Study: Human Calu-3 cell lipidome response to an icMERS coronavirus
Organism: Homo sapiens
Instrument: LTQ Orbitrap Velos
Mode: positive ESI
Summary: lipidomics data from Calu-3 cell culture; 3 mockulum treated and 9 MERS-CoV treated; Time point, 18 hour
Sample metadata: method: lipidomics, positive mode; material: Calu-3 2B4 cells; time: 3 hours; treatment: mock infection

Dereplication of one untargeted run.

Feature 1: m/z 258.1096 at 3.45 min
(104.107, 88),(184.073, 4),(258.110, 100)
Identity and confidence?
Composition C8H21NO6P+; not identified further. Class: Glycerophospholipids.
Peak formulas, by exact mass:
- 104.107: C5H14NO+
- 184.073: C5H15NO4P+
- 258.110: C8H21NO6P+ precursor

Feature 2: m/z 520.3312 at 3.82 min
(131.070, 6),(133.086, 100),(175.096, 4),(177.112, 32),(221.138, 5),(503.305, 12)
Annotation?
undecaethylene glycol, OCCOCCOCCOCCOCCOCCOCCOCCOCCOCCOCCO or a close isomer (C22H46O12, [M+NH4]+). Class: Organooxygen compounds.
Structure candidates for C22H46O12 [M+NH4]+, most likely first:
- 43% undecaethylene glycol, OCCOCCOCCOCCOCCOCCOCCOCCOCCOCCOCCO
- 57% something else
Peak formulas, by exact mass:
- 131.070: C6H11O3+
- 133.086: C6H13O3+
- 175.096: C8H15O4+
- 177.112: C8H17O4+
- 221.138: C10H21O5+
- 503.305: C22H47O12+

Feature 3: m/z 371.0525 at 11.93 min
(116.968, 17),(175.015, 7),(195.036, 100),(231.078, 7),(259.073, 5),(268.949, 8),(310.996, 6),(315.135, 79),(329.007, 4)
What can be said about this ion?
Not annotated.

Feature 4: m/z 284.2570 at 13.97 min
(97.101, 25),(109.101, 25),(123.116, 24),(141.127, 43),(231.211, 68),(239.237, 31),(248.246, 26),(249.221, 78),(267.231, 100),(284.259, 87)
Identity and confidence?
Composition C17H34NO2+; not identified further.
Peak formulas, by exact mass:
- 97.101: C7H13+
- 109.101: C8H13+
- 123.116: C9H15+
- 141.127: C9H17O+
- 231.211: C17H27+
- 239.237: C16H31O+
- 249.221: C17H29O+
- 267.231: C17H31O2+
- 284.259: C17H34NO2+ precursor

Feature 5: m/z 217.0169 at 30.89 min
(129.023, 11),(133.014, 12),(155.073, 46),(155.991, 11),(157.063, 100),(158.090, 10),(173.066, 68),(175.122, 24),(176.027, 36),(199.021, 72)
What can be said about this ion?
No annotation.

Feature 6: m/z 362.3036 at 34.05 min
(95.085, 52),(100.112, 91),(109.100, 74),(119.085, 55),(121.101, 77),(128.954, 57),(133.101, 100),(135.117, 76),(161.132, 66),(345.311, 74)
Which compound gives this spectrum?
Composition C23H40NO2+; not identified further.
Peak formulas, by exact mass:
- 95.085: C7H11+
- 100.112: C6H14N+
- 109.100: C8H13+
- 119.085: C9H11+
- 121.101: C9H13+
- 133.101: C10H13+
- 135.117: C10H15+
- 161.132: C12H17+

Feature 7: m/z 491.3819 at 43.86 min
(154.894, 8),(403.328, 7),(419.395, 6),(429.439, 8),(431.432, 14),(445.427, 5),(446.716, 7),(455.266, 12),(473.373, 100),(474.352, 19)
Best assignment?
Composition C29H51N2O4+; not identified further.
Peak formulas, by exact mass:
- 473.373: C29H49N2O3+

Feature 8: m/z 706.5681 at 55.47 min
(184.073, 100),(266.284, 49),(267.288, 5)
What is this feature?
ether phosphatidylcholine; PC O-31:0; C39H80NO7P; [M+H]+. Only the total of carbons and double bonds is known.
Peak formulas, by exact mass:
- 184.073: C5H15NO4P+
- 266.284: C18H36N+

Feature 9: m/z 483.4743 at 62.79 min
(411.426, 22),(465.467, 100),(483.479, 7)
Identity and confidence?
Ion C31H63O3+, likely [M+H]+ of C31H62O3; structure open. Class: Fatty Acyls.
Peak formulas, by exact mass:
- 465.467: C31H61O2+
- 483.479: C31H63O3+ precursor

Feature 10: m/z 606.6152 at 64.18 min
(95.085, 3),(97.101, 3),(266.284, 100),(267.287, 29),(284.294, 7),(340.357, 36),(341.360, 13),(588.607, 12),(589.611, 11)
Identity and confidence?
Ion C40H80NO2+, likely [M+H]+ of C40H79NO2; structure open.
Structure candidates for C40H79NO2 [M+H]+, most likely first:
- 30% N-[(E,2S,3R)-3-hydroxyoctadec-4-en-2-yl]docosanamide, CCCCCCCCCCCCCC=CC(O)C(C)NC(=O)CCCCCCCCCCCCCCCCCCCCC
- 70% something else
Peak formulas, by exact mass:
- 266.284: C18H36N+
- 284.294: C18H38NO+
- 340.357: C22H46NO+
- 588.607: C40H78NO+

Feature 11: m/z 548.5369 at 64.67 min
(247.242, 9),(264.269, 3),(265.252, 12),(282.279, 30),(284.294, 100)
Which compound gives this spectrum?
Composition C36H70NO2+; not identified further. Class: Fatty Acyls.
Peak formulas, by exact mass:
- 247.242: C18H31+
- 265.252: C18H33O+
- 282.279: C18H36NO+
- 284.294: C18H38NO+

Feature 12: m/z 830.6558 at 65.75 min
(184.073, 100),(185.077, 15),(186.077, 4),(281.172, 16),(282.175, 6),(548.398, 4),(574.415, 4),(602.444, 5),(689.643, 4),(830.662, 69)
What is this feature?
Lipid: PC 39:1 (C47H92NO8P, [M+H]+).
Peak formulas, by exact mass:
- 184.073: C5H15NO4P+
- 689.643: C45H85O4+
- 830.662: C47H93NO8P+ precursor
